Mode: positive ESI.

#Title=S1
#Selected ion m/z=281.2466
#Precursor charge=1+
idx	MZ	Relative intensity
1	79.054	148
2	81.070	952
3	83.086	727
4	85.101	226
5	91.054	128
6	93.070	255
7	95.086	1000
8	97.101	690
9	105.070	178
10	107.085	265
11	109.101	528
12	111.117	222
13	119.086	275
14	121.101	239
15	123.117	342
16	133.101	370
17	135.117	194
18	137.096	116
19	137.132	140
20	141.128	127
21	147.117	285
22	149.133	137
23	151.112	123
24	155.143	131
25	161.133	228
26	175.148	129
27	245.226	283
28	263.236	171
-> Fragments: 133.101 C10H13+, 109.101 C8H13+, 97.101 C7H13+, 95.086 C7H11+, 83.086 C6H11+, 81.070 C6H9+. The ion is C18H33O2+. Confidence 1.00. Retention time: 676 s.

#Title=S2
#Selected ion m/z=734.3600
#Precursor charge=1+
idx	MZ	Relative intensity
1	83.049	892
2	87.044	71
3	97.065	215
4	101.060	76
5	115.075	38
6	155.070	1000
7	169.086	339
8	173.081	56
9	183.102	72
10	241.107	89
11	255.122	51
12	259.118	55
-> Ion C34H56NO16+, likely [M+NH4]+ of C34H52O16; structure open. Confidence 0.90. Retention time: 676 s.

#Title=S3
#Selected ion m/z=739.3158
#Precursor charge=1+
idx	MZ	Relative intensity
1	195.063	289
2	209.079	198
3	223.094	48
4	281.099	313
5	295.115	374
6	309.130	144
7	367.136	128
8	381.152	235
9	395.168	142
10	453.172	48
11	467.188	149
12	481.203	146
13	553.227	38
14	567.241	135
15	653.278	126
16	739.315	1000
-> The ion is C34H52NaO16+. Another ion of the same compound would help confirm this. Confidence 0.91. Retention time: 676 s.

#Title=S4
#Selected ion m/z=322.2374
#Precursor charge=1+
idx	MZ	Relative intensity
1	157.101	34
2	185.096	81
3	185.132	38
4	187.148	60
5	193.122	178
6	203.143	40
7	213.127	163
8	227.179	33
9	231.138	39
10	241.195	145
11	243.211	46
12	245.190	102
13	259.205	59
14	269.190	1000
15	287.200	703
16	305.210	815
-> Fragment formulas: 305.210 C19H29O3+, 287.200 C19H27O2+, 269.190 C19H25O+. Ion C19H32NO3+, likely [M+NH4]+ of C19H28O3; structure open. Confidence 0.97. Retention time: 678 s.

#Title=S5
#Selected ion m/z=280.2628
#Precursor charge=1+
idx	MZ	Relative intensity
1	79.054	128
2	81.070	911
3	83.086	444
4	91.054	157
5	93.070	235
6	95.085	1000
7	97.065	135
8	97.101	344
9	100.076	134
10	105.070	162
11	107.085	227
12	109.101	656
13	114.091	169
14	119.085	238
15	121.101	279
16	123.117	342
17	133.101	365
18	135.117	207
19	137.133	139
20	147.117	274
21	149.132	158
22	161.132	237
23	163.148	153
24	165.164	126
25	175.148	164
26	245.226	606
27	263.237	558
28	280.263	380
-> The ion is C18H34NO+. Confidence 0.99. Retention time: 679 s.

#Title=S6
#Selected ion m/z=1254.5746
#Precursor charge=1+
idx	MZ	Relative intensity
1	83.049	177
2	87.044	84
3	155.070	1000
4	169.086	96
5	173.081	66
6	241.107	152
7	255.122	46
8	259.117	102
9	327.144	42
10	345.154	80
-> No confident match or formula. Retention time: 680 s.

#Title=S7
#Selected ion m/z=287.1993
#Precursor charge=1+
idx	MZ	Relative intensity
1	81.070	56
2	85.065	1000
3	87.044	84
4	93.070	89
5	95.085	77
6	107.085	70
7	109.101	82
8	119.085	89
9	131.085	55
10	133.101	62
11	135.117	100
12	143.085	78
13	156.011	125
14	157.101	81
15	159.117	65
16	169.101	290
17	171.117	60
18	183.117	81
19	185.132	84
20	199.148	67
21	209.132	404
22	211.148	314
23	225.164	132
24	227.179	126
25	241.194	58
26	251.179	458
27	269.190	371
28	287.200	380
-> The ion is C19H27O2+. Confidence 0.99. Co-elutes with S4, which gives this ion as a fragment: possibly formed in the source. Retention time: 681 s.

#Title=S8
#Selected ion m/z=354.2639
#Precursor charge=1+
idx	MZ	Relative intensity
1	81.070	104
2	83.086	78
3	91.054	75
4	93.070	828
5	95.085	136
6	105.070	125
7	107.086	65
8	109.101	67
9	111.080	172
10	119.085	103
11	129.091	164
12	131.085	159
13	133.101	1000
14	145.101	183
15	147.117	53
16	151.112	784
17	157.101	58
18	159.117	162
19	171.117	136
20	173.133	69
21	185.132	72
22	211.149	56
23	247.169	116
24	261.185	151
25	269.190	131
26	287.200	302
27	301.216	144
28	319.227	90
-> Ion C20H36NO4+, likely [M+NH4]+ of C20H32O4; structure open. Confidence 0.99. Retention time: 681 s.

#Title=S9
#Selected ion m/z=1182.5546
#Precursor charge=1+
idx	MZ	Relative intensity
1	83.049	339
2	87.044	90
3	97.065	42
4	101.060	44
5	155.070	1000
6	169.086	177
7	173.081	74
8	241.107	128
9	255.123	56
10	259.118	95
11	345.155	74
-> Unknown. Retention time: 682 s.

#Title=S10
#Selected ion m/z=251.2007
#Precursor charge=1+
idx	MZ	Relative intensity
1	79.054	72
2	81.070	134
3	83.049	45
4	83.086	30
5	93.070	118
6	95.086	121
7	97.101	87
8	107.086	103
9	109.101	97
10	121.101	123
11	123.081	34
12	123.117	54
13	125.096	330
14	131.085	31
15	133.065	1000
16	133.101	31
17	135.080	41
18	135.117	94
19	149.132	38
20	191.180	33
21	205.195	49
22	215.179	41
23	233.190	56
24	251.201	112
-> Fragments: 133.065 C9H9O+, 125.096 C8H13O+, 81.070 C6H9+. The ion is C16H27O2+. Confidence 1.00. Retention time: 685 s.

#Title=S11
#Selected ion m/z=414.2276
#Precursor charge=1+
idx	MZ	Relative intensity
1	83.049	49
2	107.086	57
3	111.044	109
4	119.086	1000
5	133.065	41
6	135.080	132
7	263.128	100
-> The ion is C24H32NO5+. Confidence 0.96. Retention time: 688 s.

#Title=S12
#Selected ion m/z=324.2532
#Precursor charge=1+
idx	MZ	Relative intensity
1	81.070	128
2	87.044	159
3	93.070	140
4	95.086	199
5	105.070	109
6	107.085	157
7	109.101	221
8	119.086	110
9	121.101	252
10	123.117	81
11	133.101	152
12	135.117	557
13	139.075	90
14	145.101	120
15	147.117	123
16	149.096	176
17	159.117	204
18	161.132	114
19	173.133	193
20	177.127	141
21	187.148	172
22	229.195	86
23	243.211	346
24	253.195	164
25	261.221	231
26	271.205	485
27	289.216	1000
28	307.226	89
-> Ion C19H34NO3+, likely [M+NH4]+ of C19H30O3; structure open. Confidence 0.97. Retention time: 689 s.

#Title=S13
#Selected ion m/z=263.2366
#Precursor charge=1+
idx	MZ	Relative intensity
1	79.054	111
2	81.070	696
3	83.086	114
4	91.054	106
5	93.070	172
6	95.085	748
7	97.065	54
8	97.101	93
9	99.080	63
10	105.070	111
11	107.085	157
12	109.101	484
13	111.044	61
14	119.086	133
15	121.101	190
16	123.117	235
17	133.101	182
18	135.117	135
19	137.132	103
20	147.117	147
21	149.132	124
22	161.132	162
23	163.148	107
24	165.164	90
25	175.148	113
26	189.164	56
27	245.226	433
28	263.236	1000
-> Peaks explained: 245.226 C18H29+, 109.101 C8H13+, 95.085 C7H11+, 81.070 C6H9+. The ion is C18H31O+. Confidence 1.00. Retention time: 690 s.

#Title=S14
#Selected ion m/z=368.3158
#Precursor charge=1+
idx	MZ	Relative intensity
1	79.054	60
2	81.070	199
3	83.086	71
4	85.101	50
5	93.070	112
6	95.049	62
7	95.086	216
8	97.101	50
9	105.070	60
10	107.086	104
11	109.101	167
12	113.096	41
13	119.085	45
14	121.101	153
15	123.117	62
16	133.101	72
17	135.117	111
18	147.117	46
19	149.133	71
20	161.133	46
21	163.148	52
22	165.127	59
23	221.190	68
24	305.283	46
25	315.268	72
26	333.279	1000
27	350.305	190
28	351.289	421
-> Assigned ions: 351.289 C22H39O3+, 333.279 C22H37O2+, 95.086 C7H11+. Level 3: related to the [M+NH4]+ ion of 5-(1,2,4a,5-tetramethyl-7-oxo-3,4,8,8a-tetrahydro-2H-naphthalen-1-yl)-3-methylpentanoic acid, CC1=CC(=O)CC2C1(C)CCC(C)C2(C)CCC(C)CC(=O)O, with +C2H6 (+30.0470 Da). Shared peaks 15, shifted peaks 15. So [M+NH4]+ of C22H38O3. Treat the relationship as a lead only. Retention time: 691 s.

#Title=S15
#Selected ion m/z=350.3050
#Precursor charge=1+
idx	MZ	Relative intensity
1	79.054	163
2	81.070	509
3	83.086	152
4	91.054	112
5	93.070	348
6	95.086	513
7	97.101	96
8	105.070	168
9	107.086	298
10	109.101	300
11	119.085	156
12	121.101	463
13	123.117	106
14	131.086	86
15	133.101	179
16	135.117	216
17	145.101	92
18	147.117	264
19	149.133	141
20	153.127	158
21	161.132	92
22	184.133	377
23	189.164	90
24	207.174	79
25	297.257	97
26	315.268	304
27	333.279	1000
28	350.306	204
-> The ion is C22H40NO2+. Confidence 1.00. Retention time: 692 s.

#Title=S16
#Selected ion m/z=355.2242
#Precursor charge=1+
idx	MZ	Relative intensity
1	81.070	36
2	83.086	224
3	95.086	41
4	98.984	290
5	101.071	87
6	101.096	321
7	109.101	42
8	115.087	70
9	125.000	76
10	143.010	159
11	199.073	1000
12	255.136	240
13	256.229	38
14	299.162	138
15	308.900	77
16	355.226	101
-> Ion C16H36O6P+, likely [M+H]+ of C16H35O6P; structure open. Confidence 0.97. Retention time: 694 s.
Possible structures for C16H35O6P [M+H]+ (probability): CCCCOCCOP(=O)(OCCCC)OCCOCCCC (in silico) (0.22); something else (0.78)

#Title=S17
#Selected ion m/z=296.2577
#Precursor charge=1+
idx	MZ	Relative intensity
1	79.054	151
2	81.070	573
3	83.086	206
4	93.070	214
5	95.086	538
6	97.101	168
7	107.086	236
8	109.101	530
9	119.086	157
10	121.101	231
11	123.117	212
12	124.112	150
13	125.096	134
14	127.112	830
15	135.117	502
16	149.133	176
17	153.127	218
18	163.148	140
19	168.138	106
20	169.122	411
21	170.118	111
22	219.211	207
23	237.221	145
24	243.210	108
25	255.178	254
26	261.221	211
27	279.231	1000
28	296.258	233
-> Fragments: 279.231 C18H31O2+, 127.112 C8H15O+, 81.070 C6H9+. The ion is C18H34NO2+. Confidence 1.00. Retention time: 696 s.

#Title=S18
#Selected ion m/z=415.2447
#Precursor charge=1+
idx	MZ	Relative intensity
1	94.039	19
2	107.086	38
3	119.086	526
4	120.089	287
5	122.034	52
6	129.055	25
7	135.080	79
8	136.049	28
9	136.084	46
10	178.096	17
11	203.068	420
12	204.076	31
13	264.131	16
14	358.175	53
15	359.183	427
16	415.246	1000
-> The ion is C23H36NaO5+. Another ion of the same compound would help confirm this. Confidence 0.97. Retention time: 697 s.

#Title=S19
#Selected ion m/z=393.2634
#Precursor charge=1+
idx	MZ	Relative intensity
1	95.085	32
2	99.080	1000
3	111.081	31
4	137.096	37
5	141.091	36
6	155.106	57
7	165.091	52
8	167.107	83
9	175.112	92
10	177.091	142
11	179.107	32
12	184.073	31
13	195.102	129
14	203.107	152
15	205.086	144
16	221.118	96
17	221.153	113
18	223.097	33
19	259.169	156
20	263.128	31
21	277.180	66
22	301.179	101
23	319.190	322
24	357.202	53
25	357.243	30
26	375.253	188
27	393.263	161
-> Assigned ions: 375.253 C23H35O4+, 319.190 C19H27O4+, 259.169 C17H23O2+, 99.080 C6H11O+. The ion is C23H37O5+. Confidence 0.99. Retention time: 697 s.

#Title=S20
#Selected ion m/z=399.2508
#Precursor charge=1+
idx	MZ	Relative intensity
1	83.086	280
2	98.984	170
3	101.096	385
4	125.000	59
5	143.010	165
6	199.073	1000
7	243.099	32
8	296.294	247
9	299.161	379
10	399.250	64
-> Peaks explained: 299.161 C12H28O6P+, 199.073 C6H16O5P+, 101.096 C6H13O+. [M+H]+, C18H39O7P, CCCCOCCOP(=O)(OCCOCCCC)OCCOCCCC, Tri(butoxyethyl)phosphate [level 2]. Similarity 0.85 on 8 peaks. Retention time: 698 s.

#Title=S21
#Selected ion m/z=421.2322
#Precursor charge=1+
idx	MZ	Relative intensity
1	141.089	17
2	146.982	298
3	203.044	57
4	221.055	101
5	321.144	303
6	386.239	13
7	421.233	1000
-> Ion C18H39NaO7P+, likely [M+Na]+ of C18H39O7P; structure open. Class: Organic phosphoric acids and derivatives. Confidence 1.00. Retention time: 699 s.
Possible structures for C18H39O7P [M+Na]+ (probability): Tri(butoxyethyl)phosphate, CCCCOCCOP(=O)(OCCOCCCC)OCCOCCCC (0.17); something else (0.83)

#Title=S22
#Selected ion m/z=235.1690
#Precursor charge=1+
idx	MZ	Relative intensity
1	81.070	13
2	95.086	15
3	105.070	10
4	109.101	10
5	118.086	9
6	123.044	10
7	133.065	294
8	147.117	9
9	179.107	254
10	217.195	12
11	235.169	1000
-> Ion C15H23O2+, likely [M+H]+ of C15H22O2; structure open. Confidence 0.92. Retention time: 700 s.
Possible structures for C15H22O2 [M+H]+ (probability): 3,5-Ditert-butyl-4-hydroxybenzaldehyde, CC(C)(C)c1cc(C=O)cc(C(C)(C)C)c1O (0.14); 3,5-Di-tert-butylsalicylaldehyde, CC(C)(C)c1cc(C=O)c(O)c(C(C)(C)C)c1 (0.03); something else (0.83)
